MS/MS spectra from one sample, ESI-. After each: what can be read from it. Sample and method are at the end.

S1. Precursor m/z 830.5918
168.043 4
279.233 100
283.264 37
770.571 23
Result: Lipid: PC 18:0_18:2 (C44H84NO8P, [M+HCOO]-). Chain lengths come from the fragments; sn-positions and double-bond positions are open. Eluted at 19.2 min. Energy setting: 30.
Peak formulas, by exact mass: 168.043 C4H11NO4P-; 279.233 C18H31O2-; 283.264 C18H35O2-; 770.571 C43H81NO8P- loss of C2H4O2

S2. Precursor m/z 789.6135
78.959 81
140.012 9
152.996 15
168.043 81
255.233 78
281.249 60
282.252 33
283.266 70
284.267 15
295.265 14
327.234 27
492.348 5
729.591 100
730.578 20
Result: Fragments are those of a sphingomyelin. Mass fits SM 37:1;O2, C42H85N2O6P, as [M+HCOO]-. Eluted at 19.2 min. Energy setting: 30.
Peak formulas, by exact mass: 78.959 O3P-; 140.012 C2H7NO4P-; 152.996 C3H6O5P-; 168.043 C4H11NO4P-; 255.233 C16H31O2-; 281.249 C18H33O2-; 327.234 C22H31O2-; 729.591 C41H82N2O6P- loss of C2H4O2; 730.578 C41H81NO7P- loss of C2H5NO

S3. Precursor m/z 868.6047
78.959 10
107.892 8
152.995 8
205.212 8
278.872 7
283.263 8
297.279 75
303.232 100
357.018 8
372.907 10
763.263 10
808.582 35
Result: Lipid: PC 19:0_20:4 (C47H86NO8P, [M+HCOO]-). Double-bond positions are not determined. Eluted at 19.2 min. Energy setting: 30.
Peak formulas, by exact mass: 78.959 O3P-; 152.995 C3H6O5P-; 297.279 C19H37O2-; 303.232 C20H31O2-

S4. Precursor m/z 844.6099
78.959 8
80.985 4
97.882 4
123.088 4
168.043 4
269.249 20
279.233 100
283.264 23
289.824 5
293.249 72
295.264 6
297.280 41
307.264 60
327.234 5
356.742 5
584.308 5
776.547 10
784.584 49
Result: [M+HCOO]- of PC 37:2, C45H86NO8P (rule-based lipid annotation). Eluted at 19.2 min. Energy setting: 30.
Peak formulas, by exact mass: 78.959 O3P-; 168.043 C4H11NO4P-; 269.249 C17H33O2-; 279.233 C18H31O2-; 283.264 C18H35O2-; 293.249 C19H33O2-; 295.264 C19H35O2-; 297.280 C19H37O2-; 307.264 C20H35O2-; 327.234 C22H31O2-; 776.547 C41H79NO10P- loss of C5H8; 784.584 C44H83NO8P- loss of C2H4O2

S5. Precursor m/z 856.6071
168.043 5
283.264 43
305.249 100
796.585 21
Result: Head-group and chain ions give phosphatidylcholine: PC 18:0_20:3, C46H86NO8P, [M+HCOO]-. Eluted at 19.2 min. Energy setting: 30.
Peak formulas, by exact mass: 168.043 C4H11NO4P-; 283.264 C18H35O2-; 305.249 C20H33O2-; 796.585 C45H83NO8P- loss of C2H4O2

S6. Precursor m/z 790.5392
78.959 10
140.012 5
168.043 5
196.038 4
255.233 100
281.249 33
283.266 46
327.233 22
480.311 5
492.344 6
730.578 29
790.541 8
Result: Ion C45H77NO8P-, likely [M-H]- of C45H78NO8P; structure open. Class: Glycerophospholipids. Confidence 0.96. Eluted at 19.2 min. Energy setting: 30.
Peak formulas, by exact mass: 78.959 O3P-; 140.012 C2H7NO4P-; 168.043 C4H11NO4P-; 196.038 C5H11NO5P-; 255.233 C16H31O2-; 281.249 C18H33O2-; 327.233 C22H31O2-; 790.541 C45H77NO8P- precursor

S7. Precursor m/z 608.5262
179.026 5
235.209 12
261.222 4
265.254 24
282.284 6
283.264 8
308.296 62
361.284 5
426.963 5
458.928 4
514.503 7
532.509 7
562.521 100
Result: Composition C37H70NO5-; not identified further. Confidence 1.00. Eluted at 19.2 min. Energy setting: 30.
Peak formulas, by exact mass: 261.222 C18H29O-; 265.254 C18H33O-; 283.264 C18H35O2-; 308.296 C20H38NO-; 532.509 C35H66NO2- loss of C2H4O3; 562.521 C36H68NO3- loss of CH2O2

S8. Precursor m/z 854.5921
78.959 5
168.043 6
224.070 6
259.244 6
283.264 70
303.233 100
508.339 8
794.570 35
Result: Level 3: PC 18:0_20:4 | C46H84NO8P | [M+HCOO]-. Eluted at 19.3 min. Energy setting: 30.
Peak formulas, by exact mass: 78.959 O3P-; 168.043 C4H11NO4P-; 224.070 C7H15NO5P-; 259.244 C19H31-; 283.264 C18H35O2-; 303.233 C20H31O2-; 794.570 C45H81NO8P- loss of C2H4O2

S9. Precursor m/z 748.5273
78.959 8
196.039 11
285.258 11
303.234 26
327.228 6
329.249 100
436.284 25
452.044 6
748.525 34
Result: Ion C43H75NO7P-, likely [M-H]- of C43H76NO7P; structure open. Confidence 0.98. Eluted at 19.3 min. Energy setting: 30.
Peak formulas, by exact mass: 78.959 O3P-; 196.039 C5H11NO5P-; 285.258 C21H33-; 303.234 C20H31O2-; 329.249 C22H33O2-; 436.284 C21H43NO6P-; 748.525 C43H75NO7P- precursor

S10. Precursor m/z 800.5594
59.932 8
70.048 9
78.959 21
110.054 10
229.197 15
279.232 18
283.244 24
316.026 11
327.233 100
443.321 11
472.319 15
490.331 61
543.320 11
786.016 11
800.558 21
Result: Composition C47H79NO7P-; not identified further. Class: Glycerophospholipids. Confidence 0.98. Eluted at 19.3 min. Energy setting: 30.
Peak formulas, by exact mass: 78.959 O3P-; 279.232 C18H31O2-; 283.244 C21H31-; 327.233 C22H31O2-; 472.319 C25H47NO5P-; 800.558 C47H79NO7P- precursor

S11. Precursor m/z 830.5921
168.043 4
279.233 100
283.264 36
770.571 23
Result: Head-group and chain ions give phosphatidylcholine: PC 18:0_18:2, C44H84NO8P, [M+HCOO]-. Eluted at 19.4 min. Energy setting: 30.
Peak formulas, by exact mass: 168.043 C4H11NO4P-; 279.233 C18H31O2-; 283.264 C18H35O2-; 770.571 C43H81NO8P- loss of C2H4O2

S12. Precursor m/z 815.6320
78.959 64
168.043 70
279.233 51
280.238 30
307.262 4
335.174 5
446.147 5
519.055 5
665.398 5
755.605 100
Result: Lipid SM 39:2;O2 (C44H87N2O6P, [M+HCOO]-); chains and positions are not fixed. Confidence 0.95. Eluted at 19.4 min. Energy setting: 30.
Peak formulas, by exact mass: 78.959 O3P-; 168.043 C4H11NO4P-; 279.233 C18H31O2-; 335.174 C14H28N2O5P-; 755.605 C43H84N2O6P- loss of C2H4O2

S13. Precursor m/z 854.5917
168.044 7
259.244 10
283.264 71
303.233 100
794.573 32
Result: [M+HCOO]- of PC 18:0_20:4, C46H84NO8P (rule-based lipid annotation). Eluted at 19.4 min. Energy setting: 30.
Peak formulas, by exact mass: 168.044 C4H11NO4P-; 259.244 C19H31-; 283.264 C18H35O2-; 303.233 C20H31O2-; 794.573 C45H81NO8P- loss of C2H4O2

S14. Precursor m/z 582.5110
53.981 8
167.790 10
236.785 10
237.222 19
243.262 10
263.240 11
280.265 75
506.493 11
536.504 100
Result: Composition C35H68NO5-; not identified further. Confidence 1.00. Eluted at 19.4 min. Energy setting: 30.
Peak formulas, by exact mass: 237.222 C16H29O-; 280.265 C18H34NO-; 506.493 C33H64NO2- loss of C2H4O3; 536.504 C34H66NO3- loss of CH2O2

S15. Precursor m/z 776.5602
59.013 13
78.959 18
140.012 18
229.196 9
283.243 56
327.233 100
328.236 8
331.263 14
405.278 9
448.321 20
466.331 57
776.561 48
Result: C45H80NO7P, [M-H]-: PE O-40:6 or an isomer (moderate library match). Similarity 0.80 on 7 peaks. Eluted at 19.5 min. Energy setting: 30.
Peak formulas, by exact mass: 229.196 C17H25-; 283.243 C21H31-; 327.233 C22H31O2-; 331.263 C22H35O2-; 466.331 C23H49NO6P-; 776.561 C45H79NO7P- precursor

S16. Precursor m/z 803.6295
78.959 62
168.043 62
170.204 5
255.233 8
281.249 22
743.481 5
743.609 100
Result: [M+HCOO]- of SM 38:1;O2, C43H87N2O6P (rule-based lipid annotation). Eluted at 19.5 min. Energy setting: 30.
Peak formulas, by exact mass: 78.959 O3P-; 168.043 C4H11NO4P-; 255.233 C16H31O2-; 281.249 C18H33O2-; 743.609 C42H84N2O6P- loss of C2H4O2

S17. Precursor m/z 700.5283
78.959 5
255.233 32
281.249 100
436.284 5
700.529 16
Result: Ion C39H75NO7P-, likely [M-H]- of C39H76NO7P; structure open. Confidence 0.99. Eluted at 19.5 min. Energy setting: 30.
Peak formulas, by exact mass: 78.959 O3P-; 255.233 C16H31O2-; 281.249 C18H33O2-; 436.284 C21H43NO6P-; 700.529 C39H75NO7P- precursor

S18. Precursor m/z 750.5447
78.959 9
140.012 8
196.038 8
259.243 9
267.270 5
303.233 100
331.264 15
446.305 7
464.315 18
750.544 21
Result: Composition C43H77NO7P-; not identified further. Class: Glycerophospholipids. Confidence 1.00. Eluted at 19.5 min. Energy setting: 30.
Peak formulas, by exact mass: 78.959 O3P-; 140.012 C2H7NO4P-; 196.038 C5H11NO5P-; 259.243 C19H31-; 267.270 C18H35O-; 303.233 C20H31O2-; 331.264 C22H35O2-; 446.305 C23H45NO5P-; 464.315 C23H47NO6P-; 750.544 C43H77NO7P- precursor

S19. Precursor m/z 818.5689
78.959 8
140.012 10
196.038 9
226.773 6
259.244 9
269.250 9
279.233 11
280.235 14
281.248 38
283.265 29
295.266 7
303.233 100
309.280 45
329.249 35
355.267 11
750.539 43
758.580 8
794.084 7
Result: Head-group and chain ions give phosphatidylethanolamine: PE 20:1_22:5, C47H82NO8P, [M-H]-. Eluted at 19.5 min. Energy setting: 30.
Peak formulas, by exact mass: 78.959 O3P-; 140.012 C2H7NO4P-; 196.038 C5H11NO5P-; 259.244 C19H31-; 279.233 C18H31O2-; 281.248 C18H33O2-; 303.233 C20H31O2-; 309.280 C20H37O2-; 329.249 C22H33O2-

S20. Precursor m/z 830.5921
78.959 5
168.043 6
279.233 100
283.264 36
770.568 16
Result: Lipid: PC 18:0_18:2 (C44H84NO8P, [M+HCOO]-). Eluted at 19.5 min. Energy setting: 30.
Peak formulas, by exact mass: 78.959 O3P-; 168.043 C4H11NO4P-; 279.233 C18H31O2-; 283.264 C18H35O2-

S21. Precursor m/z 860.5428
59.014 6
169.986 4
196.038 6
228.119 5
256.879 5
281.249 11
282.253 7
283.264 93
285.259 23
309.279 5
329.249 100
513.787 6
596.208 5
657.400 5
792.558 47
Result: Composition C46H80NNaO10P-; not identified further. Another ion of the same compound would help confirm this. Confidence 0.98. Eluted at 19.5 min. Energy setting: 30.
Peak formulas, by exact mass: 59.014 C2H3O2-; 169.986 C2H5NO6P-; 281.249 C18H33O2-; 283.264 C18H35O2-; 285.259 C21H33-; 309.279 C20H37O2-; 329.249 C22H33O2-

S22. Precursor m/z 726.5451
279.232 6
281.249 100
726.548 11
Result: Lipid PE O-36:3 (C41H78NO7P, [M-H]-); chains and positions are not fixed. Confidence 0.97. Eluted at 19.6 min. Energy setting: 30.
Peak formulas, by exact mass: 279.232 C18H31O2-; 281.249 C18H33O2-; 726.548 C41H77NO7P- precursor

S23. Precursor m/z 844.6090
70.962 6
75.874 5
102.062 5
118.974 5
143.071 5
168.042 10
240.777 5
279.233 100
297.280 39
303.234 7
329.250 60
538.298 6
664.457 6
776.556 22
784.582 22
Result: [M+HCOO]- of PC 18:2_19:0, C45H86NO8P (rule-based lipid annotation). Eluted at 19.6 min. Energy setting: 30.
Peak formulas, by exact mass: 143.071 C7H11O3-; 279.233 C18H31O2-; 297.280 C19H37O2-; 303.234 C20H31O2-; 664.457 C34H67NO9P-

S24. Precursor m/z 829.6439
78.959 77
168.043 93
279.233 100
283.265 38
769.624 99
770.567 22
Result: [M+HCOO]- of SM 40:2;O2, C45H89N2O6P (rule-based lipid annotation). Only the total of carbons and double bonds is known. Eluted at 19.6 min. Energy setting: 30.
Peak formulas, by exact mass: 78.959 O3P-; 168.043 C4H11NO4P-; 279.233 C18H31O2-; 283.265 C18H35O2-; 769.624 C44H86N2O6P- loss of C2H4O2

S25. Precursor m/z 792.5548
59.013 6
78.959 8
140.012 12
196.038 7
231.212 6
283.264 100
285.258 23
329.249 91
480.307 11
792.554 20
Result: [M-H]- of PE 18:0_22:5, C45H80NO8P (rule-based lipid annotation). Possibly an in-source product of S21. Eluted at 19.6 min. Energy setting: 30.
Peak formulas, by exact mass: 59.013 C2H3O2-; 78.959 O3P-; 140.012 C2H7NO4P-; 196.038 C5H11NO5P-; 231.212 C17H27-; 283.264 C18H35O2-; 285.258 C21H33-; 329.249 C22H33O2-; 792.554 C45H79NO8P- precursor

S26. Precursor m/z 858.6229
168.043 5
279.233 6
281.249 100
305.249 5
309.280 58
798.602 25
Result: Lipid: PC 18:1_20:1 (C46H88NO8P, [M+HCOO]-). Eluted at 19.6 min. Energy setting: 30.
Peak formulas, by exact mass: 168.043 C4H11NO4P-; 279.233 C18H31O2-; 281.249 C18H33O2-; 305.249 C20H33O2-; 309.280 C20H37O2-; 798.602 C45H85NO8P- loss of C2H4O2

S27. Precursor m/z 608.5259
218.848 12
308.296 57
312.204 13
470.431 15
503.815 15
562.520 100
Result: Composition C37H70NO5-; not identified further. Confidence 0.90. Eluted at 19.6 min. Energy setting: 30.
Peak formulas, by exact mass: 308.296 C20H38NO-; 562.520 C36H68NO3- loss of CH2O2

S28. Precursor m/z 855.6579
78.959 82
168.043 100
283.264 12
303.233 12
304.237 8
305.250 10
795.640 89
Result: Fragments are those of a sphingomyelin. Mass fits SM 42:3;O2, C47H91N2O6P, as [M+HCOO]-. Only the total of carbons and double bonds is known. Eluted at 19.7 min. Energy setting: 30.
Peak formulas, by exact mass: 78.959 O3P-; 168.043 C4H11NO4P-; 283.264 C18H35O2-; 303.233 C20H31O2-; 795.640 C46H88N2O6P- loss of C2H4O2

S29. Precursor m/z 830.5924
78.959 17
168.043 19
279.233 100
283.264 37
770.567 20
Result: Fragments are those of a phosphatidylcholine. Mass fits PC 18:0_18:2, C44H84NO8P, as [M+HCOO]-. Eluted at 19.7 min. Energy setting: 30.
Peak formulas, by exact mass: 78.959 O3P-; 168.043 C4H11NO4P-; 279.233 C18H31O2-; 283.264 C18H35O2-

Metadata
Instrument: Thermo Q Exactive Orbitrap
Method: negative mode
Run type: pooled QC
Sample: chromatography: Reversed phase; Imtakt Cadenza CD-C18 (150 x 2.1mm, 3um); genotype: CHCHD10 S55L Het; treatment: High Fat Diet
Title: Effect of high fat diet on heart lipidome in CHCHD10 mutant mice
